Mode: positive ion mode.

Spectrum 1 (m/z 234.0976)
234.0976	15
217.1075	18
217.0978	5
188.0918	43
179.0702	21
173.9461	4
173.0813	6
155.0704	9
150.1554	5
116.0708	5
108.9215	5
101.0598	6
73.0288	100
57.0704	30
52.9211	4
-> The ion is C9H16NO6+. Confidence 0.95. RT = 4.4 min.
Fragment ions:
- 57.0704: C4H9+ (loss of C5H7NO6)
- 73.0288: C3H5O2+ (loss of C6H11NO4)
- 101.0598: C5H9O2+ (loss of C4H7NO4)
- 116.0708: C5H10NO2+ (loss of C4H6O4)
- 155.0704: C8H11O3+ (loss of CH5NO3)
- 173.0813: C8H13O4+ (loss of CH3NO2)
- 188.0918: C8H14NO4+ (loss of CH2O2)
- 234.0976: precursor

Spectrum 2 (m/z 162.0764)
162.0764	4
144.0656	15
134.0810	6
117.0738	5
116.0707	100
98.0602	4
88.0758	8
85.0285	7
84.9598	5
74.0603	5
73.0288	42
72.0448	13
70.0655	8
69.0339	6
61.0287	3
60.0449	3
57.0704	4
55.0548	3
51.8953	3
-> The ion is C6H12NO4+. Confidence 1.00. RT = 4.1 min.
Fragment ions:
- 69.0339: C4H5O+ (loss of C2H7NO3)
- 70.0655: C4H8N+ (loss of C2H4O4)
- 72.0448: C3H6NO+ (loss of C3H6O3)
- 73.0288: C3H5O2+ (loss of C3H7NO2)
- 74.0603: C3H8NO+ (loss of C3H4O3)
- 85.0285: C4H5O2+ (loss of C2H7NO2)
- 88.0758: C4H10NO+ (loss of C2H2O3)
- 116.0707: C5H10NO2+ (loss of CH2O2)
- 134.0810: C5H12NO3+ (loss of CO)
- 144.0656: C6H10NO3+ (loss of H2O)
- 162.0764: precursor

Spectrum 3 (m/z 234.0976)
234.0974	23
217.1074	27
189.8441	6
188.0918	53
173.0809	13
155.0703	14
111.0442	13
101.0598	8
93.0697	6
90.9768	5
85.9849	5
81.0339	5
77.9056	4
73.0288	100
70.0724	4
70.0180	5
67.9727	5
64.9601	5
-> The ion is C9H16NO6+. Confidence 0.97. RT = 4.2 min.
Fragment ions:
- 73.0288: C3H5O2+ (loss of C6H11NO4)
- 81.0339: C5H5O+ (loss of C4H11NO5)
- 93.0697: C7H9+ (loss of C2H7NO6)
- 101.0598: C5H9O2+ (loss of C4H7NO4)
- 111.0442: C6H7O2+ (loss of C3H9NO4)
- 155.0703: C8H11O3+ (loss of CH5NO3)
- 173.0809: C8H13O4+ (loss of CH3NO2)
- 188.0918: C8H14NO4+ (loss of CH2O2)
- 234.0974: precursor
Possible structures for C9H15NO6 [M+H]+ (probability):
- 2-[bis(2-formyloxyethyl)amino]ethyl formate, O=COCCN(CCOC=O)CCOC=O: 0.17
- 2-[(1-carboxy-2-methylpropyl)amino]butanedioic acid, CC(C)C(NC(CC(=O)O)C(=O)O)C(=O)O: 0.04
- 2-[[(1S)-1-carboxyethyl]amino]hexanedioic acid, CC(NC(CCCC(=O)O)C(=O)O)C(=O)O: 0.03
- something else: 0.76

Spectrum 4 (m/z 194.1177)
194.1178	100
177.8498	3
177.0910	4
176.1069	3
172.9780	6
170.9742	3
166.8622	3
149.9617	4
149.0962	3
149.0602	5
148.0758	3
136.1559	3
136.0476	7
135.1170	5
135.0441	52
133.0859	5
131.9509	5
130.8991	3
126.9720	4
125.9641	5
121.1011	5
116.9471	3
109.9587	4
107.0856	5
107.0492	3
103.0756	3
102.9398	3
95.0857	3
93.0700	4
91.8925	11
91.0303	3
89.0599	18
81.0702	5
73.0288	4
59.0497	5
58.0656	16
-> The ion is C11H16NO2+. Confidence 0.99. RT = 3.9 min.
Fragment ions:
- 58.0656: C3H8N+ (loss of C8H8O2)
- 59.0497: C3H7O+ (loss of C8H9NO)
- 73.0288: C3H5O2+ (loss of C8H11N)
- 81.0702: C6H9+ (loss of C5H7NO2)
- 93.0700: C7H9+ (loss of C4H7NO2)
- 95.0857: C7H11+ (loss of C4H5NO2)
- 103.0756: C5H11O2+ (loss of C6H5N)
- 107.0492: C7H7O+ (loss of C4H9NO)
- 107.0856: C8H11+ (loss of C3H5NO2)
- 121.1011: C9H13+ (loss of C2H3NO2)
- 135.0441: C8H7O2+ (loss of C3H9N)
- 135.1170: C10H15+ (loss of CHNO2)
- 148.0758: C9H10NO+ (loss of C2H6O)
- 149.0602: C9H9O2+ (loss of C2H7N)
- 149.0962: C10H13O+ (loss of CH3NO)
- 176.1069: C11H14NO+ (loss of H2O)
- 177.0910: C11H13O2+ (loss of NH3)
- 194.1178: precursor
Possible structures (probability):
- (3-carboxyphenyl)methyl-trimethylazanium, C[N+](C)(C)Cc1cccc(C(=O)O)c1 as [M]+: 0.22
- (4-carboxyphenyl)methyl-trimethylazanium, C[N+](C)(C)Cc1ccc(C(=O)O)cc1 as [M]+: 0.17
- 1,3-Benzodioxolylbutanamine, CCC(N)Cc1ccc2c(c1)OCO2 as [M+H]+: 0.11
- C[N+](C)(C)CC(=O)c1ccc(O)cc1 as [M]+ (in silico): 0.03
- something else: 0.47

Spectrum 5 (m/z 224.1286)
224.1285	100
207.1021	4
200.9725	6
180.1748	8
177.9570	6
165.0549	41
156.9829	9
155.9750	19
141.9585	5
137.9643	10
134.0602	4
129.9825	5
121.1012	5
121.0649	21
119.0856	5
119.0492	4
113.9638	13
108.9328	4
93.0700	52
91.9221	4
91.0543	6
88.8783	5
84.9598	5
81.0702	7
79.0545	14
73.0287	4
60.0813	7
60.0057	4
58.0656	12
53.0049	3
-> The ion is C12H18NO3+. Confidence 1.00. RT = 3.9 min.
Fragment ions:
- 58.0656: C3H8N+ (loss of C9H10O3)
- 60.0813: C3H10N+ (loss of C9H8O3)
- 73.0287: C3H5O2+ (loss of C9H13NO)
- 79.0545: C6H7+ (loss of C6H11NO3)
- 81.0702: C6H9+ (loss of C6H9NO3)
- 91.0543: C7H7+ (loss of C5H11NO3)
- 93.0700: C7H9+ (loss of C5H9NO3)
- 119.0492: C8H7O+ (loss of C4H11NO2)
- 119.0856: C9H11+ (loss of C3H7NO3)
- 121.0649: C8H9O+ (loss of C4H9NO2)
- 121.1012: C9H13+ (loss of C3H5NO3)
- 134.0602: C8H8NO+ (loss of C4H10O2)
- 165.0549: C9H9O3+ (loss of C3H9N)
- 207.1021: C12H15O3+ (loss of NH3)
- 224.1285: precursor

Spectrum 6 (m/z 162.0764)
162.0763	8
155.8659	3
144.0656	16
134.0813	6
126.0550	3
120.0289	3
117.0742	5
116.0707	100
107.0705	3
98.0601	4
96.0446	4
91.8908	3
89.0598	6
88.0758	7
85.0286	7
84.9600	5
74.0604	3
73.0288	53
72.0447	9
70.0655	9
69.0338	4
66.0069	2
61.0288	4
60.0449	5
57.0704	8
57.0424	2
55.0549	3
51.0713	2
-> The ion is C6H12NO4+. Confidence 1.00. RT = 4.3 min.
Fragment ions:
- 57.0704: C4H9+ (loss of C2H3NO4)
- 60.0449: C2H6NO+ (loss of C4H6O3)
- 70.0655: C4H8N+ (loss of C2H4O4)
- 72.0447: C3H6NO+ (loss of C3H6O3)
- 73.0288: C3H5O2+ (loss of C3H7NO2)
- 85.0286: C4H5O2+ (loss of C2H7NO2)
- 88.0758: C4H10NO+ (loss of C2H2O3)
- 89.0598: C4H9O2+ (loss of C2H3NO2)
- 96.0446: C5H6NO+ (loss of CH6O3)
- 98.0601: C5H8NO+ (loss of CH2O2 + H2O)
- 116.0707: C5H10NO2+ (loss of CH2O2)
- 134.0813: C5H12NO3+ (loss of CO)
- 144.0656: C6H10NO3+ (loss of H2O)
- 162.0763: precursor

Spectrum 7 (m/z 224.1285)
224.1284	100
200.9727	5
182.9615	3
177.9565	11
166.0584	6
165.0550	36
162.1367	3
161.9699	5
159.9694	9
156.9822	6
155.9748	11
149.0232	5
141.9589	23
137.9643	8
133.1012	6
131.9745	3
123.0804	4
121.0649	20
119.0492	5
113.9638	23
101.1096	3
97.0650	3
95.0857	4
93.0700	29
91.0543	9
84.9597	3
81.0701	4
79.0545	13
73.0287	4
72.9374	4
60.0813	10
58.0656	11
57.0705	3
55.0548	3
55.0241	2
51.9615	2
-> The ion is C12H18NO3+. Confidence 1.00. RT = 4.4 min.
Fragment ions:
- 55.0548: C4H7+ (loss of C8H11NO3)
- 57.0705: C4H9+ (loss of C8H9NO3)
- 58.0656: C3H8N+ (loss of C9H10O3)
- 60.0813: C3H10N+ (loss of C9H8O3)
- 73.0287: C3H5O2+ (loss of C9H13NO)
- 79.0545: C6H7+ (loss of C6H11NO3)
- 81.0701: C6H9+ (loss of C6H9NO3)
- 91.0543: C7H7+ (loss of C5H11NO3)
- 93.0700: C7H9+ (loss of C5H9NO3)
- 95.0857: C7H11+ (loss of C5H7NO3)
- 97.0650: C6H9O+ (loss of C6H9NO2)
- 119.0492: C8H7O+ (loss of C4H11NO2)
- 121.0649: C8H9O+ (loss of C4H9NO2)
- 123.0804: C8H11O+ (loss of C4H7NO2)
- 133.1012: C10H13+ (loss of C2H5NO3)
- 165.0550: C9H9O3+ (loss of C3H9N)
- 224.1284: precursor

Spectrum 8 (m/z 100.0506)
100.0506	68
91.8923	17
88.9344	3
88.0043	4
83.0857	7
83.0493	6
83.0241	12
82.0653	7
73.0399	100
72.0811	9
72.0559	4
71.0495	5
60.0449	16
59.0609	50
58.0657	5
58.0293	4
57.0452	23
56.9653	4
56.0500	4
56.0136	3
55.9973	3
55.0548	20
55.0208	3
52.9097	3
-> C3H6N3O+; most likely C3H5N3O as [M+H]+. No structure assigned. Confidence 0.95. RT = 3.9 min.
Fragment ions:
- 57.0452: C2H5N2+ (loss of HNCO)
- 60.0449: C2H6NO+ (loss of CN2)
- 73.0399: C2H5N2O+ (loss of HCN)
- 83.0241: C3H3N2O+ (loss of NH3)
- 100.0506: precursor
Possible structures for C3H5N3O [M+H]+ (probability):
- cyanomethylurea, N#CCNC(N)=O: 0.12
- 5-amino-1H-imidazol-4-ol, Nc1[nH]cnc1O: 0.07
- N=C1OC(=N)C1N (in silico): 0.06
- 4-amino-1,3-dihydroimidazol-2-one, Nc1c[nH]c(=O)[nH]1: 0.05
- 2,5-dihydro-1H-1,3,5-triazin-6-one, O=C1NC=NCN1: 0.05
- something else: 0.65

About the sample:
Species: Homo sapiens
MS platform: Q Exactive
Study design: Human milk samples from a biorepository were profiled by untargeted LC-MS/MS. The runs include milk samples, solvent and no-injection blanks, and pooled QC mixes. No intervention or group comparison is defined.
Material: human milk
Tags: Human milk, Breastmilk
